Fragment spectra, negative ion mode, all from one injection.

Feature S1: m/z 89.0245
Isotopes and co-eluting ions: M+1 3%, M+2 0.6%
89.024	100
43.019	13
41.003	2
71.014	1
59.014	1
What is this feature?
The ion is C3H5O3-. (p = 1.00). RT = 208 s Collision energy 30.
Annotated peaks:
89.024 C3H5O3- (precursor)
71.014 C3H3O2- (loss of H2O)
59.014 C2H3O2- (loss of CH2O)
43.019 C2H3O- (loss of CH2O2)
41.003 C2HO- (loss of CH4O2)

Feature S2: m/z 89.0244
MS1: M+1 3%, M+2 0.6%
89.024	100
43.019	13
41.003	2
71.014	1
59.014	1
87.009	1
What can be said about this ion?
The ion is C3H5O3-. (p = 1.00). RT = 204 s Collision energy 30.
Annotated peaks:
89.024 C3H5O3- (precursor)
71.014 C3H3O2- (loss of H2O)
59.014 C2H3O2- (loss of CH2O)
43.019 C2H3O- (loss of CH2O2)
41.003 C2HO- (loss of CH4O2)

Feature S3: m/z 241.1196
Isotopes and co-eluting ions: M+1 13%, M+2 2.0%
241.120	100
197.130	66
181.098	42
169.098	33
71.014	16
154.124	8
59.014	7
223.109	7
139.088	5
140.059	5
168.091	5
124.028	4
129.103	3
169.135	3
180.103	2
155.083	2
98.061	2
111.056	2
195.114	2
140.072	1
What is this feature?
The ion is C11H17N2O4-. May be an in-source fragment. (p = 1.00). RT = 202 s Collision energy 30.
Annotated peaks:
241.120 C11H17N2O4- (precursor)
223.109 C11H15N2O3- (loss of H2O)
197.130 C10H17N2O2- (loss of CO2)
181.098 C9H13N2O2- (loss of C2H4O2)
169.135 C9H17N2O- (loss of C2O3)
169.098 C8H13N2O2- (loss of C3H4O2)
154.124 C9H16NO- (loss of C2HNO3)
139.088 C7H11N2O-
129.103 C6H13N2O-
71.014 C3H3O2-
59.014 C2H3O2-

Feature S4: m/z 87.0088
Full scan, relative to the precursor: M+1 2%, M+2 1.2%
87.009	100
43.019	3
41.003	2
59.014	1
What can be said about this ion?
The ion is C3H3O3-. (p = 1.00). RT = 203 s Collision energy 30.
Annotated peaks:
87.009 C3H3O3- (precursor)
59.014 C2H3O2- (loss of CO)
43.019 C2H3O- (loss of CO2)
41.003 C2HO- (loss of CH2O2)

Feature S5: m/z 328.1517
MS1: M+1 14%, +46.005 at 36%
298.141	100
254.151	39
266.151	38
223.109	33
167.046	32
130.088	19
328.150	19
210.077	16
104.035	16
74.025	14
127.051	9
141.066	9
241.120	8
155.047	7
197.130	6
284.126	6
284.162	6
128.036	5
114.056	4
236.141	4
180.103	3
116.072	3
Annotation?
C14H22N3O6-; most likely C14H23N3O6 as [M-H]-. No structure assigned. (p = 0.97). RT = 204 s Collision energy 30.
Annotated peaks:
328.150 C14H22N3O6- (precursor)
298.141 C13H20N3O5- (loss of CH2O)
284.162 C13H22N3O4- (loss of CO2)
284.126 C12H18N3O5- (loss of C2H4O)
266.151 C13H20N3O3- (loss of CH2O3)
254.151 C12H20N3O3- (loss of C2H2O3)
241.120 C11H17N2O4- (loss of C3H5NO2)
223.109 C11H15N2O3-
210.077 C10H12NO4-
197.130 C10H17N2O2-
167.046 C7H7N2O3-
155.047 C6H7N2O3-
130.088 C6H12NO2-
128.036 C5H6NO3-
127.051 C5H7N2O2-
104.035 C3H6NO3-
74.025 C2H4NO2-

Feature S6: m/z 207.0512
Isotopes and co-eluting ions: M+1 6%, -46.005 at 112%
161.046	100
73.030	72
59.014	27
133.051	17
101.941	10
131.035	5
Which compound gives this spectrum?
The ion is C7H11O7-. (p = 1.00). RT = 206 s Collision energy 30.
Annotated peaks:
161.046 C6H9O5- (loss of CH2O2)
133.051 C5H9O4- (loss of C2H2O3)
131.035 C5H7O4- (loss of C2H4O3)
73.030 C3H5O2-
59.014 C2H3O2-

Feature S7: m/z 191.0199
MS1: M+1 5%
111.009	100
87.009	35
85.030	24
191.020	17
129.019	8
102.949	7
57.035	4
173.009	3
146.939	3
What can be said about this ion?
Level 2: Citric acid | C6H8O7 | [M-H]- | O=C(O)CC(O)(CC(=O)O)C(=O)O. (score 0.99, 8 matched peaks). RT = 205 s Collision energy 30.
Annotated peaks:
191.020 C6H7O7- (precursor)
173.009 C6H5O6- (loss of H2O)
129.019 C5H5O4- (loss of CH2O3)
111.009 C5H3O3- (loss of CH4O4)
87.009 C3H3O3-
85.030 C4H5O2-
57.035 C3H5O-

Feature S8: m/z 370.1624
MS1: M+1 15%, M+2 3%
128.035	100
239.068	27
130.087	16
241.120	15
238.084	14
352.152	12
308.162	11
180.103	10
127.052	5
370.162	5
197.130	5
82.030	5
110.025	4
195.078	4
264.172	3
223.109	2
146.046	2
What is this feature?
C16H24N3O7-; most likely C16H25N3O7 as [M-H]-. No structure assigned. (p = 0.99). RT = 209 s Collision energy 30.
Annotated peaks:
370.162 C16H24N3O7- (precursor)
352.152 C16H22N3O6- (loss of H2O)
308.162 C15H22N3O4- (loss of CH2O3)
241.120 C11H17N2O4-
239.068 C10H11N2O5-
238.084 C10H12N3O4-
197.130 C10H17N2O2-
180.103 C10H14NO2-
130.087 C6H12NO2-
128.035 C5H6NO3-
127.052 C5H7N2O2-
82.030 C4H4NO-

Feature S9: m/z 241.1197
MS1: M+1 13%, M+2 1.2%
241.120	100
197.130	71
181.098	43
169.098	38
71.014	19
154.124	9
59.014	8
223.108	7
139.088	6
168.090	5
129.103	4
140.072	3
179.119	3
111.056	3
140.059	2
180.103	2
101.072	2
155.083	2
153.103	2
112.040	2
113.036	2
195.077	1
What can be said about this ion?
The ion is C11H17N2O4-. May be an in-source fragment. (p = 1.00). RT = 206 s Collision energy 30.
Annotated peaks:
241.120 C11H17N2O4- (precursor)
223.108 C11H15N2O3- (loss of H2O)
197.130 C10H17N2O2- (loss of CO2)
181.098 C9H13N2O2- (loss of C2H4O2)
169.098 C8H13N2O2- (loss of C3H4O2)
154.124 C9H16NO- (loss of C2HNO3)
140.072 C7H10NO2-
139.088 C7H11N2O-
129.103 C6H13N2O-
71.014 C3H3O2-
59.014 C2H3O2-

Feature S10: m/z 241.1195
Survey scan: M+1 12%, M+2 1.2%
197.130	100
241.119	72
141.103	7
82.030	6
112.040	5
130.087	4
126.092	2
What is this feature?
The ion is C11H17N2O4-. Likely class: Carboxylic acids and derivatives. May be an in-source fragment. (p = 1.00). RT = 211 s Collision energy 30.
Annotated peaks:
241.119 C11H17N2O4- (precursor)
197.130 C10H17N2O2- (loss of CO2)
141.103 C7H13N2O-
112.040 C5H6NO2-
82.030 C4H4NO-

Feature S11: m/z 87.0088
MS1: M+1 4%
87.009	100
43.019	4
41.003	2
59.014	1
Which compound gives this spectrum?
The ion is C3H3O3-. (p = 1.00). RT = 207 s Collision energy 30.
Annotated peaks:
87.009 C3H3O3- (precursor)
59.014 C2H3O2- (loss of CO)
43.019 C2H3O- (loss of CO2)
41.003 C2HO- (loss of CH2O2)

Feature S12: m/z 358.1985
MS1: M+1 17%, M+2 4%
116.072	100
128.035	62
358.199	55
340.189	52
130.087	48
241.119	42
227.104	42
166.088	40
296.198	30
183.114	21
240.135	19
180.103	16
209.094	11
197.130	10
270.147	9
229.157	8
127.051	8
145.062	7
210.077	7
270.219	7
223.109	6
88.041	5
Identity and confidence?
C16H28N3O6-; most likely C16H29N3O6 as [M-H]-. No structure assigned. (p = 1.00). RT = 203 s Collision energy 30.
Annotated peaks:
358.199 C16H28N3O6- (precursor)
296.198 C15H26N3O3- (loss of CH2O3)
270.219 C14H28N3O2- (loss of C2O4)
241.119 C11H17N2O4-
240.135 C11H18N3O3-
227.104 C10H15N2O4-
223.109 C11H15N2O3-
210.077 C10H12NO4-
209.094 C10H13N2O3-
197.130 C10H17N2O2-
183.114 C9H15N2O2-
180.103 C10H14NO2-
166.088 C9H12NO2-
145.062 C5H9N2O3-
130.087 C6H12NO2-
128.035 C5H6NO3-
127.051 C5H7N2O2-
116.072 C5H10NO2-
88.041 C3H6NO2-

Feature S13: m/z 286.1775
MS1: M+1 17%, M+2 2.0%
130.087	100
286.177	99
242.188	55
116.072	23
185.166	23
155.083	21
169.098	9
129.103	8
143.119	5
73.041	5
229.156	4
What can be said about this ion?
The ion is C13H24N3O4-. May be an in-source fragment. (p = 1.00). RT = 204 s Collision energy 30.
Annotated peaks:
286.177 C13H24N3O4- (precursor)
242.188 C12H24N3O2- (loss of CO2)
185.166 C10H21N2O-
169.098 C8H13N2O2-
155.083 C7H11N2O2-
143.119 C7H15N2O-
130.087 C6H12NO2-
129.103 C6H13N2O-
116.072 C5H10NO2-
73.041 C2H5N2O-

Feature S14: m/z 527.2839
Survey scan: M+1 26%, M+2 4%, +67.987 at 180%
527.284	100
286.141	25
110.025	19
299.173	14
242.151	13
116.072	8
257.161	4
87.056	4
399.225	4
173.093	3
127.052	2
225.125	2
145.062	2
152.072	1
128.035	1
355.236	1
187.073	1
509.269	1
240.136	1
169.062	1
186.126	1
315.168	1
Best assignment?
C23H39N6O8-; most likely C23H40N6O8 as [M-H]-. No structure assigned. Likely class: Polypeptides. (p = 0.96). RT = 205 s Collision energy 30.
Annotated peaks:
527.284 C23H39N6O8- (precursor)
399.225 C18H31N4O6-
315.168 C13H23N4O5-
299.173 C13H23N4O4-
286.141 C12H20N3O5-
257.161 C11H21N4O3-
242.151 C11H20N3O3-
240.136 C11H18N3O3-
225.125 C11H17N2O3-
186.126 C8H16N3O2-
173.093 C7H13N2O3-
169.062 C7H9N2O3-
152.072 C8H10NO2-
145.062 C5H9N2O3-
128.035 C5H6NO3-
127.052 C5H7N2O2-
116.072 C5H10NO2-
110.025 C5H4NO2-
87.056 C3H7N2O-

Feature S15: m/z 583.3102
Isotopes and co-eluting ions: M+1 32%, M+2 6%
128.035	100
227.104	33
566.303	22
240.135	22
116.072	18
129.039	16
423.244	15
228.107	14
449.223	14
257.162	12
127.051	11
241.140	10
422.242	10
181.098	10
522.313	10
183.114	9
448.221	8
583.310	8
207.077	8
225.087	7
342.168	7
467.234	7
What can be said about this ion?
C26H43N6O9-; most likely C26H44N6O9 as [M-H]-. No structure assigned. Likely class: Carboxylic acids and derivatives. (p = 1.00). RT = 202 s Collision energy 30.
Annotated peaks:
583.310 C26H43N6O9- (precursor)
448.221 C21H30N5O6-
422.242 C20H32N5O5-
342.168 C15H24N3O6-
257.162 C11H21N4O3-
240.135 C11H18N3O3-
227.104 C10H15N2O4-
225.087 C10H13N2O4-
207.077 C10H11N2O3-
183.114 C9H15N2O2-
181.098 C9H13N2O2-
128.035 C5H6NO3-
127.051 C5H7N2O2-
116.072 C5H10NO2-

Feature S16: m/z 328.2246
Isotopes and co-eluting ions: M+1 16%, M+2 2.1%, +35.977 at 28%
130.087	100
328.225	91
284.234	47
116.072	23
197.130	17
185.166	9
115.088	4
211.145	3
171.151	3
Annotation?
C16H30N3O4-; most likely C16H31N3O4 as [M-H]-. No structure assigned. (p = 1.00). RT = 211 s Collision energy 30.
Chance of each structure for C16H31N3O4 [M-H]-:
Val-Val-Ile, CCC(C)C(NC(=O)C(NC(=O)C(N)C(C)C)C(C)C)C(=O)O, p=0.10
Val-Val-Leu, CC(C)CC(NC(=O)C(NC(=O)C(N)C(C)C)C(C)C)C(=O)O, p=0.09
other, p=0.81
Annotated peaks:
328.225 C16H30N3O4- (precursor)
284.234 C15H30N3O2- (loss of CO2)
197.130 C10H17N2O2-
185.166 C10H21N2O-
130.087 C6H12NO2-
116.072 C5H10NO2-

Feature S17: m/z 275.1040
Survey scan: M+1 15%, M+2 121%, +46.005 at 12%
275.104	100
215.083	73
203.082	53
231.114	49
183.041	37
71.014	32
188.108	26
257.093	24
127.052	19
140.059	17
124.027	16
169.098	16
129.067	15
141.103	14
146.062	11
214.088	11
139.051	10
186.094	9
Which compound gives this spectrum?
The ion is C14H15N2O4-. Likely class: Carboxylic acids and derivatives. (p = 1.00). RT = 210 s Collision energy 30.
Annotated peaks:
275.104 C14H15N2O4- (precursor)
257.093 C14H13N2O3- (loss of H2O)
231.114 C13H15N2O2- (loss of CO2)
215.083 C12H11N2O2- (loss of C2H4O2)
214.088 C13H12NO2- (loss of CH3NO2)
203.082 C11H11N2O2- (loss of C3H4O2)
188.108 C12H14NO- (loss of C2HNO3)
183.041 C7H7N2O4- (loss of C7H8)
146.062 C9H8NO-
140.059 C6H8N2O2-•
139.051 C6H7N2O2-
129.067 C5H9N2O2-
127.052 C5H7N2O2-
124.027 C5H4N2O2-•
71.014 C3H3O2-

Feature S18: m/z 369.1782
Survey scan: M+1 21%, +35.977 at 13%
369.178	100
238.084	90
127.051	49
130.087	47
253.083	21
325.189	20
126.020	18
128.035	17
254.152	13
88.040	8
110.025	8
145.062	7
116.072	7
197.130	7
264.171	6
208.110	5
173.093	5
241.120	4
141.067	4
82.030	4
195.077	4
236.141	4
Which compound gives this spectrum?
The ion is C16H25N4O6-. May be an in-source fragment. (p = 0.99). RT = 206 s Collision energy 30.
Annotated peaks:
369.178 C16H25N4O6- (precursor)
264.171 C14H22N3O2-
254.152 C12H20N3O3-
253.083 C11H13N2O5-
241.120 C11H17N2O4-
238.084 C10H12N3O4-
236.141 C12H18N3O2-
208.110 C10H14N3O2-
197.130 C10H17N2O2-
195.077 C9H11N2O3-
173.093 C7H13N2O3-
145.062 C5H9N2O3-
141.067 C6H9N2O2-
130.087 C6H12NO2-
128.035 C5H6NO3-
127.051 C5H7N2O2-
126.020 C5H4NO3-
116.072 C5H10NO2-
110.025 C5H4NO2-
88.040 C3H6NO2-
82.030 C4H4NO-

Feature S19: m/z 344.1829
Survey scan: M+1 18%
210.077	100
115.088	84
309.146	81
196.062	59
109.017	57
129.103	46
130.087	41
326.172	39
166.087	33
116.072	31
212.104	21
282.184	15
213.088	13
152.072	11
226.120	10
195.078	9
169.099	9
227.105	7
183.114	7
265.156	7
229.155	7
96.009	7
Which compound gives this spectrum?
C15H26N3O6-; most likely C15H27N3O6 as [M-H]-. No structure assigned. Likely class: Polypeptides. (p = 1.00). RT = 202 s Collision energy 30.
Annotated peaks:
326.172 C15H24N3O5- (loss of H2O)
309.146 C15H21N2O5- (loss of H2O + NH3)
265.156 C14H21N2O3- (loss of CH5NO3)
229.155 C11H21N2O3-
226.120 C10H16N3O3-
213.088 C9H13N2O4-
212.104 C9H14N3O3-
210.077 C10H12NO4-
196.062 C9H10NO4-
195.078 C9H11N2O3-
183.114 C9H15N2O2-
169.099 C8H13N2O2-
166.087 C9H12NO2-
152.072 C8H10NO2-
130.087 C6H12NO2-
129.103 C6H13N2O-
116.072 C5H10NO2-
115.088 C5H11N2O-
109.017 C5H3NO2-•
96.009 C4H2NO2-

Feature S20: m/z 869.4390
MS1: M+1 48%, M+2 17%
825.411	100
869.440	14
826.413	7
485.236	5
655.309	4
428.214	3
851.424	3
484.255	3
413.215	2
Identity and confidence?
Not annotated. RT = 202 s Collision energy 30.

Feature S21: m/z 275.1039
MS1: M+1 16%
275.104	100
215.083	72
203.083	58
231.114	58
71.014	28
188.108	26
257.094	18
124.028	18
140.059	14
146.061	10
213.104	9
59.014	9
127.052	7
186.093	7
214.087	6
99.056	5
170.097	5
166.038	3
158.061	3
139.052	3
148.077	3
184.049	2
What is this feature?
The ion is C14H15N2O4-. Likely class: Carboxylic acids and derivatives. (p = 1.00). RT = 206 s Collision energy 30.
Annotated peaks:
275.104 C14H15N2O4- (precursor)
257.094 C14H13N2O3- (loss of H2O)
231.114 C13H15N2O2- (loss of CO2)
215.083 C12H11N2O2- (loss of C2H4O2)
214.087 C13H12NO2- (loss of CH3NO2)
213.104 C13H13N2O- (loss of CH2O3)
203.083 C11H11N2O2- (loss of C3H4O2)
188.108 C12H14NO- (loss of C2HNO3)
186.093 C12H12NO- (loss of C2H3NO3)
170.097 C12H12N-
158.061 C10H8NO-
146.061 C9H8NO-
140.059 C6H8N2O2-•
139.052 C6H7N2O2-
127.052 C5H7N2O2-
124.028 C5H4N2O2-•
99.056 C4H7N2O-
71.014 C3H3O2-
59.014 C2H3O2-

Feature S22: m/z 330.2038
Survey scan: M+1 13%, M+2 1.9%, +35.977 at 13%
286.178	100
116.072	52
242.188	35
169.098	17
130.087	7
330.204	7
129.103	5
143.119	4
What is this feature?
C15H28N3O5-; most likely C15H29N3O5 as [M-H]-. No structure assigned. (p = 0.99). RT = 201 s Collision energy 30.
Chance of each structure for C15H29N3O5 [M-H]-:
Leu-Thr-Val, CC(C)CC(N)C(=O)NC(C(=O)NC(C(=O)O)C(C)C)C(C)O, p=0.15
Ile-Thr-Val, CCC(C)C(N)C(=O)NC(C(=O)NC(C(=O)O)C(C)C)C(C)O, p=0.11
other, p=0.74
Annotated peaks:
330.204 C15H28N3O5- (precursor)
286.178 C13H24N3O4- (loss of C2H4O)
242.188 C12H24N3O2- (loss of C3H4O3)
169.098 C8H13N2O2-
143.119 C7H15N2O-
130.087 C6H12NO2-
129.103 C6H13N2O-
116.072 C5H10NO2-

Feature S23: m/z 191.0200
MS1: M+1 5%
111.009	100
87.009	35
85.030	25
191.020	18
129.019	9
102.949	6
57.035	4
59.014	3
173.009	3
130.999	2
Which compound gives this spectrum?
Citric acid, C6H8O7, [M-H]-, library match (level 2). SMILES O=C(O)CC(O)(CC(=O)O)C(=O)O Isomers are not excluded. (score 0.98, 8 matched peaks). RT = 209 s Collision energy 30.
Annotated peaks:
191.020 C6H7O7- (precursor)
173.009 C6H5O6- (loss of H2O)
130.999 C4H3O5- (piece *C(O)(CC(=O)O)C(=O)O)
129.019 C5H5O4- (loss of CH2O3)
111.009 C5H3O3- (loss of CH4O4)
87.009 C3H3O3-
85.030 C4H5O2-
57.035 C3H5O-

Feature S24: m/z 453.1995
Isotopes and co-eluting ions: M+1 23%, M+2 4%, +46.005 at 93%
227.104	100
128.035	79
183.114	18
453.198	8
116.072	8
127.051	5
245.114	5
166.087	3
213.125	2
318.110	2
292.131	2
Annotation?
C20H29N4O8-; most likely C20H30N4O8 as [M-H]-. No structure assigned. Likely class: Polypeptides. (p = 1.00). RT = 205 s Collision energy 30.
Chance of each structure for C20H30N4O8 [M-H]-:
CC(C)C(NC(=O)C(CCC(=O)O)NC(=O)C1CCCN1C(=O)C1CCC(=O)N1)C(=O)O (in silico), p=0.16
other, p=0.84
Annotated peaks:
453.198 C20H29N4O8- (precursor)
245.114 C10H17N2O5-
227.104 C10H15N2O4-
183.114 C9H15N2O2-
128.035 C5H6NO3-
127.051 C5H7N2O2-
116.072 C5H10NO2-

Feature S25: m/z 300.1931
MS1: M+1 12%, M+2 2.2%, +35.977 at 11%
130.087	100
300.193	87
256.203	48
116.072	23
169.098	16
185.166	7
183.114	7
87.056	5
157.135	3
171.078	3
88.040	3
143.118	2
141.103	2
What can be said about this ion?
The ion is C14H26N3O4-. May be an in-source fragment. (p = 1.00). RT = 205 s Collision energy 30.
Annotated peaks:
300.193 C14H26N3O4- (precursor)
256.203 C13H26N3O2- (loss of CO2)
185.166 C10H21N2O-
183.114 C9H15N2O2-
169.098 C8H13N2O2-
130.087 C6H12NO2-
116.072 C5H10NO2-
87.056 C3H7N2O-

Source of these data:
Sample origin: Lacticaseibacillus casei
Instrument: Thermo Orbitrap Exploris 120
Dose: 1.5 mM
Treatment: hydrogen peroxide oxidative stress
Genotype: wild type
Time: 2 hours
Material: bacterial cells
Medium: MRS
Method: negative ion mode, reversed phase
Title: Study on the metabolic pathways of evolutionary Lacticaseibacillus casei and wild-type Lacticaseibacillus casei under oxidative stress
